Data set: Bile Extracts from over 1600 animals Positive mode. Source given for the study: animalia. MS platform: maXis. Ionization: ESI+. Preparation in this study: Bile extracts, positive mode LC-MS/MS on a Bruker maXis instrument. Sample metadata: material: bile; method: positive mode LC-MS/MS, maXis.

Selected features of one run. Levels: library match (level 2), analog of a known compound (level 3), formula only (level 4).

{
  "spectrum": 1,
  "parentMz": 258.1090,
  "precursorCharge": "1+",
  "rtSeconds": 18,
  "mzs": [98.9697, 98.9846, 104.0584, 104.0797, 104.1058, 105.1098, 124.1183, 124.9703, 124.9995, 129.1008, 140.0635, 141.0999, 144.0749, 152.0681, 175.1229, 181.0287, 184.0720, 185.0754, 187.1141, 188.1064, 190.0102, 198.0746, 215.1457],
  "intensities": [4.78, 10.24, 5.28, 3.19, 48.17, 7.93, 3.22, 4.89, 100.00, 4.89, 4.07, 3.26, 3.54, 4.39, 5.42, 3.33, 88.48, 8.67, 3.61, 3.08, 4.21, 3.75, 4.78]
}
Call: Ion formula C8H21NO6P+; adduct and structure open. Class: Glycerophospholipids.
Peak assignments: 98.9846 = H4O4P+; 104.1058 = C5H14NO+; 124.9995 = C2H6O4P+; 184.0720 = C5H15NO4P+

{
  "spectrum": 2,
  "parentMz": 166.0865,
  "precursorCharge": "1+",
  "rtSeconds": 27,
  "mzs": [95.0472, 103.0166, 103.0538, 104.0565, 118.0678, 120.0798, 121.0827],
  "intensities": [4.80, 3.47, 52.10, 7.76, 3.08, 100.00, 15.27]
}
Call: Phenylalanine, NC(Cc1ccccc1)C(=O)O; C9H11NO2, [M+H]+. No standard was run. Class: Carboxylic acids and derivatives.
Candidates for C9H11NO2 [M+H]+, with the chance of each: 0.92 Phenylalanine, NC(Cc1ccccc1)C(=O)O; 0.08 none of these
Peak assignments: 103.0538 = C8H7+; 120.0798 = C8H10N+ phenylalanine immonium

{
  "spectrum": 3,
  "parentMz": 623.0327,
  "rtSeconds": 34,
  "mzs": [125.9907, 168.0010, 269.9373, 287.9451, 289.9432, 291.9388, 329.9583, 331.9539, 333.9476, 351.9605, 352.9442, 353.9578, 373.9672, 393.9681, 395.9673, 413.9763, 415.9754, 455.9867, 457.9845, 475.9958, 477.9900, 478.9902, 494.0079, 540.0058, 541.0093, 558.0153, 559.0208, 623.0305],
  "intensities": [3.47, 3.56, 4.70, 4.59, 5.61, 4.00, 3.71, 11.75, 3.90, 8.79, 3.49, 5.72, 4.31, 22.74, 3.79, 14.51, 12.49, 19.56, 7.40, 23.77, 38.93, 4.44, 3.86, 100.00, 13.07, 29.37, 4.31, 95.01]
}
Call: Not annotated.

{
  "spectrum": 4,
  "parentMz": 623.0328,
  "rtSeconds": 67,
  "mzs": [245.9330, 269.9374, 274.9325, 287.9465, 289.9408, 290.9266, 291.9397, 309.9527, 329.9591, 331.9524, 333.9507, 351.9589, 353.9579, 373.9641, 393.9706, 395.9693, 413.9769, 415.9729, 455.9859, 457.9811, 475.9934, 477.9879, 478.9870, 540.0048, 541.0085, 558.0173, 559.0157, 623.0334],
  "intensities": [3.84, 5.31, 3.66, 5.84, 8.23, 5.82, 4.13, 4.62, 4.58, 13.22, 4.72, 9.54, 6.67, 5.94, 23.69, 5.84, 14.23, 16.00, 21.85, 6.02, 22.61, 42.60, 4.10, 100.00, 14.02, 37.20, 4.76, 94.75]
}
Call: No annotation.

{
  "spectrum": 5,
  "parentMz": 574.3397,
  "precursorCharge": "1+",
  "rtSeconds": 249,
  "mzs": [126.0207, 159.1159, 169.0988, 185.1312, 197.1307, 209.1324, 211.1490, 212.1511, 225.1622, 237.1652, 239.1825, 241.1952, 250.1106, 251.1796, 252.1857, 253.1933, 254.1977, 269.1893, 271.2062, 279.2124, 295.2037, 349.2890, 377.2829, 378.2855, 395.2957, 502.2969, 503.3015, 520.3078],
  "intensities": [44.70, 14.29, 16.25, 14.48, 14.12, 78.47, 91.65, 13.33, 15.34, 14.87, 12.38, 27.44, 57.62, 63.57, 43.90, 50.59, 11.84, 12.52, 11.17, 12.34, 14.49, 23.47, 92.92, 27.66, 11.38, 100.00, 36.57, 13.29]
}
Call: Ion C29H52NO8S+, likely [M+H]+ of C29H51NO8S; structure open. Class: Steroids and steroid derivatives.
Peak assignments: 126.0207 = C2H8NO3S+; 159.1159 = C12H15+; 185.1312 = C14H17+; 197.1307 = C15H17+; 209.1324 = C16H17+; 211.1490 = C16H19+; 225.1622 = C17H21+; 239.1825 = C15H27S+; 241.1952 = C18H25+; 250.1106 = C10H20NO4S+; 251.1796 = C19H23+; 253.1933 = C19H25+; 269.1893 = C19H25O+; 295.2037 = C21H27O+; 377.2829 = C27H37O+; 502.2969 = C29H44NO4S+; 520.3078 = C29H46NO5S+

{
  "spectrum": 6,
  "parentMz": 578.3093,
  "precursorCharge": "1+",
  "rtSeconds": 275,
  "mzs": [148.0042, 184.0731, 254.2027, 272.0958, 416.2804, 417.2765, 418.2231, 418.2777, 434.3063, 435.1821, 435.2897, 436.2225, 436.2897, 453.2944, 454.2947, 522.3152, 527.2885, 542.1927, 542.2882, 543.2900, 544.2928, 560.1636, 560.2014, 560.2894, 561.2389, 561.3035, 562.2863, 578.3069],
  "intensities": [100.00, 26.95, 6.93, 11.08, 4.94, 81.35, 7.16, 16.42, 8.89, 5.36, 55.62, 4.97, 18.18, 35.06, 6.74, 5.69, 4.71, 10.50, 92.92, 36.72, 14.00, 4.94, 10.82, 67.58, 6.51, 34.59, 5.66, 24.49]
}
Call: Ion C29H49NNaO7S+, likely [M+Na]+ of C29H49NO7S; structure open. Class: Steroids and steroid derivatives.
Peak assignments: 184.0731 = C10H11NNaO+; 272.0958 = C12H18NO4S+; 435.1821 = C21H32NaO6S+; 436.2897 = C25H42NO3S+; 453.2944 = C27H42NaO4+; 578.3069 = C29H49NNaO7S+ (precursor)

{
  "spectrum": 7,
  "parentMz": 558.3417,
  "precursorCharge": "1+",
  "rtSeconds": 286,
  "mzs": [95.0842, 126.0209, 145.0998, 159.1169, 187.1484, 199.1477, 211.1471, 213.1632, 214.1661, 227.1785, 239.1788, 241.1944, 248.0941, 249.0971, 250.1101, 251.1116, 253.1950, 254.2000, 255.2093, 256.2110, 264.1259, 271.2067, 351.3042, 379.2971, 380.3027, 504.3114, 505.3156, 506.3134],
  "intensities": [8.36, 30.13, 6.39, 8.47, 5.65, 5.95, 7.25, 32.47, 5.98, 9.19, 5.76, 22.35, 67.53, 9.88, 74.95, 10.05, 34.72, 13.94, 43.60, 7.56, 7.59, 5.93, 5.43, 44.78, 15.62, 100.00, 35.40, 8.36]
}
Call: Ion formula C29H52NO7S+; adduct and structure open. Class: Steroids and steroid derivatives.
Peak assignments: 95.0842 = C7H11+; 126.0209 = C2H8NO3S+; 145.0998 = C11H13+; 159.1169 = C12H15+; 187.1484 = C14H19+; 199.1477 = C15H19+; 211.1471 = C16H19+; 213.1632 = C16H21+; 227.1785 = C17H23+; 239.1788 = C18H23+; 241.1944 = C18H25+; 248.0941 = C10H18NO4S+; 250.1101 = C10H20NO4S+; 253.1950 = C19H25+; 255.2093 = C19H27+; 264.1259 = C11H22NO4S+; 379.2971 = C27H39O+; 504.3114 = C29H46NO4S+

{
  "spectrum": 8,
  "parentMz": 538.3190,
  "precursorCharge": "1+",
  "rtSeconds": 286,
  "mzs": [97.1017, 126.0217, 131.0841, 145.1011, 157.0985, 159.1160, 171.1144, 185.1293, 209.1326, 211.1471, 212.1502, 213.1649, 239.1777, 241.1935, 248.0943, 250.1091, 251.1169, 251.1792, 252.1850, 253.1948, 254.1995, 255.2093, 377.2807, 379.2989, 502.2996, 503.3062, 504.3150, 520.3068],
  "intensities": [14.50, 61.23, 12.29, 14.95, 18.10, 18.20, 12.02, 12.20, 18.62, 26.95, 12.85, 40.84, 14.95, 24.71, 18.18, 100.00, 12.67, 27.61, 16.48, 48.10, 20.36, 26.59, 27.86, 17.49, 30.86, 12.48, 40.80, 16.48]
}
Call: Ion formula C29H48NO6S+; adduct and structure open. Class: Steroids and steroid derivatives.
Peak assignments: 97.1017 = C7H13+; 126.0217 = C2H8NO3S+; 131.0841 = C10H11+; 145.1011 = C11H13+; 159.1160 = C12H15+; 209.1326 = C16H17+; 211.1471 = C16H19+; 239.1777 = C18H23+; 241.1935 = C18H25+; 248.0943 = C10H18NO4S+; 251.1792 = C19H23+; 253.1948 = C19H25+; 255.2093 = C19H27+; 377.2807 = C27H37O+; 502.2996 = C29H44NO4S+; 520.3068 = C29H46NO5S+

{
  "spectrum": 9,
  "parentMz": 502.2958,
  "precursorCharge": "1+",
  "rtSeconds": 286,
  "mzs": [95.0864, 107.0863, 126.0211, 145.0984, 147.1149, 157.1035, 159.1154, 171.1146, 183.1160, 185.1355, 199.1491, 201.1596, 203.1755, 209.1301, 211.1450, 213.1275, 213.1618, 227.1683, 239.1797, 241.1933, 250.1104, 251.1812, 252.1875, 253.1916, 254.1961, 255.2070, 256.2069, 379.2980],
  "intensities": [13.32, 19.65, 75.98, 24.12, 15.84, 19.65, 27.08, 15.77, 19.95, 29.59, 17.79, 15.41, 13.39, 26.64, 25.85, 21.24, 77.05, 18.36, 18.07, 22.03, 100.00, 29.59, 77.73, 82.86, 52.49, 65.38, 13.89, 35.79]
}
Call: Ion formula C29H44NO4S+; adduct and structure open. Possibly formed in the source.
Peak assignments: 95.0864 = C7H11+; 107.0863 = C8H11+; 126.0211 = C2H8NO3S+; 157.1035 = C9H17S+; 159.1154 = C12H15+; 183.1160 = C14H15+; 185.1355 = C11H21S+; 199.1491 = C15H19+; 209.1301 = C16H17+; 213.1275 = C15H17O+; 213.1618 = C16H21+; 239.1797 = C18H23+; 241.1933 = C18H25+; 250.1104 = C10H20NO4S+; 379.2980 = C27H39O+

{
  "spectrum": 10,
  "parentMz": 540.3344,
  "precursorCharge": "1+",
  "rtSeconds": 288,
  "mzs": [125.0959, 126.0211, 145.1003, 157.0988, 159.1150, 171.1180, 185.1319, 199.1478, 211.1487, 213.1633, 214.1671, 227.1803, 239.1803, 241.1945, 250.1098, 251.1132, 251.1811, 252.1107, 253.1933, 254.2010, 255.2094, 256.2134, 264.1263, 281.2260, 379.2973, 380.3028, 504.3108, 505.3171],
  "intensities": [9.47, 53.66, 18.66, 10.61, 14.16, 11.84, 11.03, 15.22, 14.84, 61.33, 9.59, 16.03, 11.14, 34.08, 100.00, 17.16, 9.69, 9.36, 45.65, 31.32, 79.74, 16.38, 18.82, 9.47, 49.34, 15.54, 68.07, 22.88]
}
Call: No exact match. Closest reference: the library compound, CC(CCC(=O)NCCS(=O)(=O)O)C1C(O)CC2C3C(O)CC4CC(O)CCC4(C)C3CCC21C ([M+H-H2O]+ 498.2884), shifted by +42.0470 (+C3H6). Ion formula C29H50NO6S+. The formula is firmer than the structure.
Peak assignments: 126.0211 = C2H8NO3S+; 145.1003 = C11H13+; 159.1150 = C12H15+; 171.1180 = C13H15+; 185.1319 = C14H17+; 199.1478 = C15H19+; 211.1487 = C16H19+; 213.1633 = C16H21+; 241.1945 = C18H25+; 250.1098 = C10H20NO4S+; 253.1933 = C19H25+; 255.2094 = C19H27+; 264.1263 = C11H22NO4S+; 281.2260 = C21H29+; 379.2973 = C27H39O+; 504.3108 = C29H46NO4S+

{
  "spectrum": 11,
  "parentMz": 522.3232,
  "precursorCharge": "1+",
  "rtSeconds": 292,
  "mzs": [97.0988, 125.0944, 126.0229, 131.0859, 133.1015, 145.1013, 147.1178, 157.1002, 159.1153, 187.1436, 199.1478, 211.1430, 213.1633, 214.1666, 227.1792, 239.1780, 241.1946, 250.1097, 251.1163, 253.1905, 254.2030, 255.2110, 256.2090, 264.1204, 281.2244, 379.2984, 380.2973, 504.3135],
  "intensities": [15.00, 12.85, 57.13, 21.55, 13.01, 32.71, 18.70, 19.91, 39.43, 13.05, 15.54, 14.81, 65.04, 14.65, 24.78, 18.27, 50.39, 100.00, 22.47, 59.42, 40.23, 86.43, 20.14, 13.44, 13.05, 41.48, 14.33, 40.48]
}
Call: Ion formula C29H48NO5S+; adduct and structure open. Class: Steroids and steroid derivatives.
Peak assignments: 125.0944 = C8H13O+; 126.0229 = C2H8NO3S+; 131.0859 = C10H11+; 133.1015 = C10H13+; 145.1013 = C11H13+; 147.1178 = C11H15+; 157.1002 = C12H13+; 159.1153 = C12H15+; 199.1478 = C15H19+; 213.1633 = C16H21+; 227.1792 = C17H23+; 239.1780 = C18H23+; 241.1946 = C18H25+; 250.1097 = C10H20NO4S+; 255.2110 = C19H27+; 256.2090 = C15H30NS+; 264.1204 = C14H18NO4+; 281.2244 = C21H29+; 379.2984 = C27H39O+; 504.3135 = C29H46NO4S+

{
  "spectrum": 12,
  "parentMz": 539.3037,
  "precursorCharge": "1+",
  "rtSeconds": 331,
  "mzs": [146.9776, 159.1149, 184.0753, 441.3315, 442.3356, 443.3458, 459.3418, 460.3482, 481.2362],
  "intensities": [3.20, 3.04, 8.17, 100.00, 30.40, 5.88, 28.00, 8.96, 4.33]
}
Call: Ion C27H48NaO7S+, likely [M+Na]+ of C27H48O7S; structure open. Class: Steroids and steroid derivatives.
Peak assignments: 441.3315 = C27H46NaO3+; 443.3458 = C27H48NaO3+; 459.3418 = C27H48NaO4+

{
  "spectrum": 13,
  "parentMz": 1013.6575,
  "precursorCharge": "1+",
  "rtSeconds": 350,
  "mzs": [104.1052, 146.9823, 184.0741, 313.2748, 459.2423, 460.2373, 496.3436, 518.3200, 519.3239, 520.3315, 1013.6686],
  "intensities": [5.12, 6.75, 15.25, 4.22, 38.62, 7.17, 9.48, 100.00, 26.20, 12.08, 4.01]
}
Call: Ion formula C48H100N2NaO14P2+; adduct and structure open. Class: Glycerophospholipids.
Peak assignments: 146.9823 = C2H5NaO4P+

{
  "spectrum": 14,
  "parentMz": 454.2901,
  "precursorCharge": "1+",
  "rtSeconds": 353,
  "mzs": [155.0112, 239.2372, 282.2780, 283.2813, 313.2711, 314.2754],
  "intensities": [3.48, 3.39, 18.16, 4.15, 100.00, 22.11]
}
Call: [M+H]+ of LPE 16:0, C21H44NO7P (rule-based lipid annotation).
Peak assignments: 282.2780 = C18H36NO+; 313.2711 = C19H37O3+

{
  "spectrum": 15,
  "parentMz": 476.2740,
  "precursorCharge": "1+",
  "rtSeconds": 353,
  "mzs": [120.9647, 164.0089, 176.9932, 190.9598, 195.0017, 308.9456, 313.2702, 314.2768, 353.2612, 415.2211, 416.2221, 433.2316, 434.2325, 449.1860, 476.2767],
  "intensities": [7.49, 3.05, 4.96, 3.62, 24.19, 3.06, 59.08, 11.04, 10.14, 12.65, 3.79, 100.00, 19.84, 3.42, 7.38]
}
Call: Level 3: C21H44NO7P | [M+Na]+ | LPE 16:0 or isomer. Compound class: lysophosphatidylethanolamine.
Peak assignments: 195.0017 = C3H9NaO6P+; 313.2702 = C19H37O3+; 415.2211 = C19H37NaO6P+; 433.2316 = C19H39NaO7P+; 476.2767 = C21H44NNaO7P+ (precursor)

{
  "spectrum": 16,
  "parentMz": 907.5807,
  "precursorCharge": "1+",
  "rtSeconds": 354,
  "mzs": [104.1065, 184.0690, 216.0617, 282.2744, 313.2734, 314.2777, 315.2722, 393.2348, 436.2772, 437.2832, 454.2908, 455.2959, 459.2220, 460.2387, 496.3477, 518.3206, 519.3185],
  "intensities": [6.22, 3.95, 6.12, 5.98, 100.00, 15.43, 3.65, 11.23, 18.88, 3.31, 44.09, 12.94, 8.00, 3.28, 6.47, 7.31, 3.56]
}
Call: Ion formula C42H89N2O14P2+; adduct and structure open. Class: Glycerophospholipids.
Peak assignments: 104.1065 = C5H14NO+; 216.0617 = C5H15NO6P+

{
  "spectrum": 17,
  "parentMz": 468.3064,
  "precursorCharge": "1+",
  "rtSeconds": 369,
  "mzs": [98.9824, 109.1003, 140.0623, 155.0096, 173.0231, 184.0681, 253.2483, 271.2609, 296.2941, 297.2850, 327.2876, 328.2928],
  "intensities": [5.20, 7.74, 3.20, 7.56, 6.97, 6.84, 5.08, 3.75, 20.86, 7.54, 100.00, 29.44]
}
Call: Ion formula C22H47NO7P+; adduct and structure open. Class: Glycerophospholipids.
Peak assignments: 109.1003 = C8H13+; 155.0096 = C3H8O5P+; 296.2941 = C19H38NO+; 327.2876 = C20H39O3+

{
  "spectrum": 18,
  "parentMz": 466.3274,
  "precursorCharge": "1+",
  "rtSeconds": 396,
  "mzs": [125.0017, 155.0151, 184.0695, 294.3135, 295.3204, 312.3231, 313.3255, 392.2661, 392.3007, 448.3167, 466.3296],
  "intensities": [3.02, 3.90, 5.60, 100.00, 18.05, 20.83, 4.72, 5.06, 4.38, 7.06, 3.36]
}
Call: Ion C23H49NO6P+, likely [M+H]+ of C23H48NO6P; structure open. Class: Glycerophospholipids.
Candidates for C23H48NO6P [M+H]+, with the chance of each: 0.09 CCCCCCCCC=CCCCCCCCCNCCOP(=O)(O)OCC(O)CO (in silico); 0.91 none of these
Peak assignments: 294.3135 = C20H40N+; 312.3231 = C20H42NO+; 448.3167 = C23H47NO5P+; 466.3296 = C23H49NO6P+ (precursor)

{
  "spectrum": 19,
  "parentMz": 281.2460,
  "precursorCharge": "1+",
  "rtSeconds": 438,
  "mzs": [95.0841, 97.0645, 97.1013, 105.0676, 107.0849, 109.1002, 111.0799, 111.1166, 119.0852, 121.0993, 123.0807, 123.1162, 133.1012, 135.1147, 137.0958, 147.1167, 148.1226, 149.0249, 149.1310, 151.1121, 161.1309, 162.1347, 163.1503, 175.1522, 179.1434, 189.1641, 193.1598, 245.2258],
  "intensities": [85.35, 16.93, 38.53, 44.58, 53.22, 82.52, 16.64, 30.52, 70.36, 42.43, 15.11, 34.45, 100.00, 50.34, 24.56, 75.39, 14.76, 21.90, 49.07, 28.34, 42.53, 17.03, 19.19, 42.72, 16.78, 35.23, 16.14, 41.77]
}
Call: Ion formula C18H33O2+; adduct and structure open.
Peak assignments: 95.0841 = C7H11+; 97.0645 = C6H9O+; 97.1013 = C7H13+; 107.0849 = C8H11+; 109.1002 = C8H13+; 111.0799 = C7H11O+; 111.1166 = C8H15+; 119.0852 = C9H11+; 123.0807 = C8H11O+; 123.1162 = C9H15+; 133.1012 = C10H13+; 137.0958 = C9H13O+; 147.1167 = C11H15+; 149.1310 = C11H17+; 151.1121 = C10H15O+; 179.1434 = C12H19O+; 193.1598 = C13H21O+; 245.2258 = C18H29+

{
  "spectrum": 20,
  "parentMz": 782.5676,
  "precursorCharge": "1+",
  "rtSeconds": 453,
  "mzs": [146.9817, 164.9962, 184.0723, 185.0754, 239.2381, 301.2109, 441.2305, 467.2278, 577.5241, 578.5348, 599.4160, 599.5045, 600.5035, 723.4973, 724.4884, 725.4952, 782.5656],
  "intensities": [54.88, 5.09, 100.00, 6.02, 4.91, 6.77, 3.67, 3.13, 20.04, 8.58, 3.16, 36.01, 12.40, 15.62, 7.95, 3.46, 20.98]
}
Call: Ion formula C42H82NNaO8P+; adduct and structure open. Class: Glycerophospholipids.
Peak assignments: 146.9817 = C2H5NaO4P+; 239.2381 = C16H31O+; 301.2109 = C18H30NaO2+; 723.4973 = C39H73NaO8P+; 724.4884 = C38H72NNaO8P+; 782.5656 = C42H82NNaO8P+ (precursor)

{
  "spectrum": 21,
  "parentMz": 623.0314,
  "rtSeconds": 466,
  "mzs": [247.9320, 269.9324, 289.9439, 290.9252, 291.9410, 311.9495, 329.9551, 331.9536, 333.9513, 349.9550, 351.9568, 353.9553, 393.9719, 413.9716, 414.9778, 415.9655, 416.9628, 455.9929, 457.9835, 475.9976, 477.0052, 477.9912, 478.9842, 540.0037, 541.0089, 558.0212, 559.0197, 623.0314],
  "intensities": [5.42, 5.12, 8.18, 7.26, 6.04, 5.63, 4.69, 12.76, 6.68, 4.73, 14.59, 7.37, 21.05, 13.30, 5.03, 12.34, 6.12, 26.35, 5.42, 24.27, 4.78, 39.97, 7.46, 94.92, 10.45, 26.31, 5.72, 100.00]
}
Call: Not annotated.

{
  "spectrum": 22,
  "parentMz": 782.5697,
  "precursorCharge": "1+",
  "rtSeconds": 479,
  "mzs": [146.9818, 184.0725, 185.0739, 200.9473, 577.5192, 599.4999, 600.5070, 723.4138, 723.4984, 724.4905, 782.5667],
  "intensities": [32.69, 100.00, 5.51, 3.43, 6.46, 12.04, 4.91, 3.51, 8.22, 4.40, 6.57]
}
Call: Ion formula C42H82NNaO8P+; adduct and structure open. Class: Glycerophospholipids.
Peak assignments: 146.9818 = C2H5NaO4P+; 723.4984 = C39H73NaO8P+; 724.4905 = C38H72NNaO8P+; 782.5667 = C42H82NNaO8P+ (precursor)
